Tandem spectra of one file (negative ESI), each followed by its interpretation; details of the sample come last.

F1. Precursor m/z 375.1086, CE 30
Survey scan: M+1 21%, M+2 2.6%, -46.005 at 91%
135.0451 100 C8H7O2-
179.0349 36 C9H7O4-
195.0663 4 C10H11O4-
375.1084 44 C19H19O8- (precursor)
Annotation: The ion is C19H19O8-. Estimated probability 0.99. It comes off at 500 s.

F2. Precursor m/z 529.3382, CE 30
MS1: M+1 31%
483.3324 100 C27H47O7-
484.3348 12
529.3372 11 C28H49O9- (precursor)
Annotation: The ion is C28H49O9-. Class: Steroids and steroid derivatives. Estimated probability 0.91. It comes off at 495 s.

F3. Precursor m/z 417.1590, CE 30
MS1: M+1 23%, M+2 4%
61.9882 4
79.9574 12
80.9651 29 HO3S-
109.9329 1
125.0241 1 C6H5O3-
150.0686 7 C9H10O2-•
157.0870 13 C8H13O3-
162.0686 3 C10H10O2-•
164.0848 1
177.0919 8 C11H13O2-
179.1076 8 C11H15O2-
273.1876 2
337.2023 14 C19H29O5-
354.2012 2
417.1587 100 C19H29O8S- (precursor)
Annotation: The ion is C19H29O8S-. Estimated probability 0.97. It comes off at 500 s.

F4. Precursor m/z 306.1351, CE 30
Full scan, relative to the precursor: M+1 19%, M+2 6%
53.9485 1
61.9884 25
68.9509 5
96.0452 2 C5H6NO-
108.0213 2
114.0561 8 C5H8NO2-
122.0370 2
135.0454 11 C8H7O2-
191.0714 21 C11H11O3-
208.0977 21 C11H14NO3-
209.1022 2
234.1141 2 C13H16NO3-
238.1081 3 C12H16NO4-
262.1430 12
288.1243 5 C16H18NO4-
306.1349 100 C16H20NO5- (precursor)
Annotation: The ion is C16H20NO5-. Estimated probability 0.97. It comes off at 510 s.

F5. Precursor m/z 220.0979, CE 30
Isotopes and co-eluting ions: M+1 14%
67.8809 12
67.8843 6
72.0453 20 C3H6NO-
84.0452 22 C4H6NO-
91.0550 18 C7H7-
147.0449 47 C9H7O2-
164.0716 100 C9H10NO2-
220.0978 81 C12H14NO3- (precursor)
Annotation: The ion is C12H14NO3-. Estimated probability 1.00. It comes off at 495 s.

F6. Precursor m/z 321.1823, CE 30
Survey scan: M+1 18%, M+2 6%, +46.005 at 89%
59.0139 15 C2H3O2-
72.0455 19 C3H6NO-
120.0818 5 C8H10N-
126.0925 6 C7H12NO-
134.0978 7 C9H12N-
136.0766 9 C8H10NO-
138.0927 5 C8H12NO-
140.0716 5 C7H10NO2-
154.0876 17 C8H12NO2-
166.0873 100 C9H12NO2-
216.1764 4 C15H22N-
259.1451 4 C15H19N2O2-
259.1814 92 C16H23N2O-
259.2087 4
260.1852 6
277.1588 4
321.1825 28 C17H25N2O4- (precursor)
Annotation: The ion is C17H25N2O4-. Estimated probability 0.96. It comes off at 500 s.

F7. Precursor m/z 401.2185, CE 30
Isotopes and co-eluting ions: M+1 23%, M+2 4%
58.9564 1
61.9882 1
74.0240 1
83.0500 4 C5H7O-
85.0656 2 C5H9O-
97.0657 2 C6H9O-
141.0556 6 C7H9O3-
159.0663 6 C7H11O4-
179.1447 5 C12H19O-
184.0413 1
223.1342 8 C13H19O3-
241.1442 9 C13H21O4-
301.3550 1
303.1969 1 C19H27O3-
321.2065 2 C19H29O4-
365.1984 3 C20H29O6-
383.2078 11 C20H31O7-
386.4725 1
401.2181 100 C20H33O8- (precursor)
Annotation: The ion is C20H33O8-. Estimated probability 0.99. It comes off at 510 s.

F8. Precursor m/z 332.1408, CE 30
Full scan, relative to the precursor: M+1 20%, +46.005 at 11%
69.9987 2
72.0088 6 C2H2NO2-
74.0247 27 C2H4NO2-
78.0910 2
86.0245 7 C3H4NO2-
116.0504 46 C8H6N-
150.9409 3
158.9230 3
167.9815 3
171.0927 9 C11H11N2-
176.1174 2
203.0824 6 C11H11N2O2-
215.0826 4 C12H11N2O2-
245.1083 18 C17H13N2-
255.0921 4 C18H11N2-
257.1083 35 C18H13N2-
271.1235 5 C19H15N2-
288.1499 8 C19H18N3-
314.1312 3 C20H16N3O-
332.1402 100 C20H18N3O2- (precursor)
Annotation: The ion is C20H18N3O2-. Estimated probability 1.00. It comes off at 518 s.

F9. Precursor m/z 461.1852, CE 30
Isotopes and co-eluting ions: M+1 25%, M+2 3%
96.9600 25 HO4S-
363.2181 3 C21H31O5-
369.1730 2 C19H29O5S-
385.1701 4 C19H29O6S-
399.1844 30 C20H31O6S-
400.1877 2
443.1739 2 C21H31O8S-
461.1846 100 C21H33O9S- (precursor)
Annotation: C21H33O9S-; most likely C21H34O9S as [M-H]-. No structure assigned. Class: Steroids and steroid derivatives. Estimated probability 0.94. It comes off at 496 s.

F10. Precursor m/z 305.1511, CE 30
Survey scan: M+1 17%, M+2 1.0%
86.0611 4 C4H8NO-
136.0765 43 C8H10NO-
148.0769 5 C9H10NO-
174.0923 11 C11H12NO-
188.1079 10 C12H14NO-
218.1550 8 C14H20NO-
261.1606 100 C15H21N2O2-
262.1644 6
305.1498 7 C16H21N2O4- (precursor)
Annotation: C16H21N2O4-; most likely C16H22N2O4 as [M-H]-. No structure assigned. Estimated probability 0.91. It comes off at 517 s.

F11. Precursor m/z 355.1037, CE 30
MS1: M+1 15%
121.0294 100 C7H5O2-
165.0195 4 C8H5O4-
209.0454 69 C10H9O5-
355.1038 30 C16H19O9- (precursor)
Annotation: C16H19O9-; most likely C16H20O9 as [M-H]-. No structure assigned. Class: Benzene and substituted derivatives. Estimated probability 0.94. It comes off at 499 s.
Chance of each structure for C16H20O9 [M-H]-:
- O=C(O)COCCOCCOC(=O)c1ccc(C(=O)OCCO)cc1 (in silico), p=0.14
- other, p=0.86

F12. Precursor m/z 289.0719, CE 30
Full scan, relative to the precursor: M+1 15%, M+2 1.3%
81.0344 6 C5H5O-
107.0135 4
122.0371 4
123.0451 55 C7H7O2-
149.0244 27 C8H5O3-
159.0455 5 C10H7O2-
167.0352 26 C8H7O4-
201.0553 12 C12H9O3-
243.0665 9 C14H11O4-
245.0823 10 C14H13O4-
271.0612 77 C15H11O5-
272.0627 4
289.0719 100 C15H13O6- (precursor)
Annotation: The ion is C15H13O6-. Class: Stilbenes. Estimated probability 1.00. It comes off at 505 s.

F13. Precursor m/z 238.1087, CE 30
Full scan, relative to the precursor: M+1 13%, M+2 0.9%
96.9599 4
108.0454 94 C6H6NO-
129.0557 5 C6H9O3-
192.1030 10 C11H14NO2-
238.1086 100 C12H16NO4- (precursor)
Annotation: The ion is C12H16NO4-. Estimated probability 0.94. It comes off at 509 s.

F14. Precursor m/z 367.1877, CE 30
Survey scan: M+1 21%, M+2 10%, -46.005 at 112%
59.0137 8 C2H3O2-
61.9883 11
111.8769 6
154.0876 14 C8H12NO2-
166.0874 79 C9H12NO2-
259.1813 62 C16H23N2O-
321.1823 100 C17H25N2O4-
Annotation: The ion is C18H27N2O6-. Estimated probability 0.99. It comes off at 500 s.

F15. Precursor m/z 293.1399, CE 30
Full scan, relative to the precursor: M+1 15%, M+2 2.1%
68.0058 6
68.0099 5
83.0503 12 C5H7O-
99.0815 5 C6H11O-
125.0607 12 C7H9O2-
129.0556 10 C6H9O3-
143.0712 100 C7H11O3-
149.0608 7 C9H9O2-
275.1288 35 C16H19O4-
293.1388 42 C16H21O5- (precursor)
Annotation: C16H21O5-; most likely C16H22O5 as [M-H]-. No structure assigned. Estimated probability 0.97. It comes off at 516 s.
Chance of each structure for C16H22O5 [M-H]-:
- CCC=C1C(=O)CC(O)C1C=CC(=O)CCCCC(=O)O, p=0.23
- O=C(O)CCCCC(=O)C=CC1C(O)CC2CC(=O)CC21 (in silico), p=0.03
- other, p=0.74

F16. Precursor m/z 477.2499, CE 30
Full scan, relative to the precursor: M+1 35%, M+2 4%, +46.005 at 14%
53.0298 6
61.9882 6
68.0789 11
68.0829 6
71.0138 14 C3H3O2-
110.0245 4
112.0401 8
137.0605 7 C8H9O2-
153.1281 4 C10H17O-
155.0456 4
228.0196 3
245.1659 4
301.2162 3 C20H29O2-
331.2274 8 C21H31O3-
353.2461 3
359.2592 6 C23H35O3-
371.2572 18 C24H35O3-
389.2698 32 C24H37O4-
414.2016 14
433.2586 46 C25H37O6-
434.2620 3
477.2483 100 C26H37O8- (precursor)
Annotation: The ion is C26H37O8-. Estimated probability 0.98. It comes off at 512 s.

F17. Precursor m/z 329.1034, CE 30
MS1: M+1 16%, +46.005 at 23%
121.0296 14 C7H5O2-
149.0609 10 C9H9O2-
200.0718 12
241.1237 100 C16H17O2-
242.1261 7
267.1010 13
285.1133 93 C17H17O4-
286.1159 5
329.1049 25 C18H17O6- (precursor)
Annotation: C18H17O6-; most likely C18H18O6 as [M-H]-. No structure assigned. Estimated probability 0.92. It comes off at 497 s.
Chance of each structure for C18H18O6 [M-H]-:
- O=C(O)c1c(O)cccc1CCCCc1cccc(O)c1C(=O)O (in silico), p=0.11
- O=C(O)c1ccc(O)cc1CCCCc1cc(O)ccc1C(=O)O, p=0.07
- O=C(O)C(Cc1cccc(O)c1)C(Cc1cccc(O)c1)C(=O)O (in silico), p=0.03
- other, p=0.79

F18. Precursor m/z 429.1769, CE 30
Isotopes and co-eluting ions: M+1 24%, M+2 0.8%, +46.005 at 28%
96.9598 5
121.0294 100 C7H5O2-
429.1760 75 C20H29O10- (precursor)
Annotation: C20H29O10-; most likely C20H30O10 as [M-H]-. No structure assigned. Class: Benzene and substituted derivatives. Estimated probability 0.97. It comes off at 516 s.
Chance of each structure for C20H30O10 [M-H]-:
- O=C(O)c1ccc(C(=O)OCCOCCOCCOCCOCCOCCO)cc1 (in silico), p=0.15
- O=C(O)c1cccc(C(=O)OCCOCCOCCOCCOCCOCCO)c1 (in silico), p=0.03
- other, p=0.82

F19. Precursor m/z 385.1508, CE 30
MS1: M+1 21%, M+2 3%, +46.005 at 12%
121.0294 100 C7H5O2-
385.1489 66 C18H25O9- (precursor)
Annotation: C18H25O9-; most likely C18H26O9 as [M-H]-. No structure assigned. Class: Benzene and substituted derivatives. Estimated probability 0.96. It comes off at 501 s.
Chance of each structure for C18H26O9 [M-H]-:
- O=C(O)c1ccc(C(=O)OCCOCCOCCOCCOCCO)cc1 (in silico), p=0.11
- O=C(O)c1ccccc1C(=O)OCCOCCOCCOCCOCCO (in silico), p=0.07
- O=C(OCCOCCO)c1ccccc1C(=O)OCCOCCOCCO, p=0.03
- other, p=0.79

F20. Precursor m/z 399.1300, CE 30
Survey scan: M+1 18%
121.0295 100 C7H5O2-
209.0457 56 C10H9O5-
297.0987 7 C14H17O7-
399.1305 47 C18H23O10- (precursor)
Annotation: C18H23O10-; most likely C18H24O10 as [M-H]-. No structure assigned. Class: Benzene and substituted derivatives. Estimated probability 0.96. It comes off at 517 s.
Chance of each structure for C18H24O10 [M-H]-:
- O=C(O)COCCOCCOCCOC(=O)c1ccc(C(=O)OCCO)cc1 (in silico), p=0.17
- other, p=0.83

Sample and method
Mass spectrometer: Thermo Scientific Q Exactive Plus
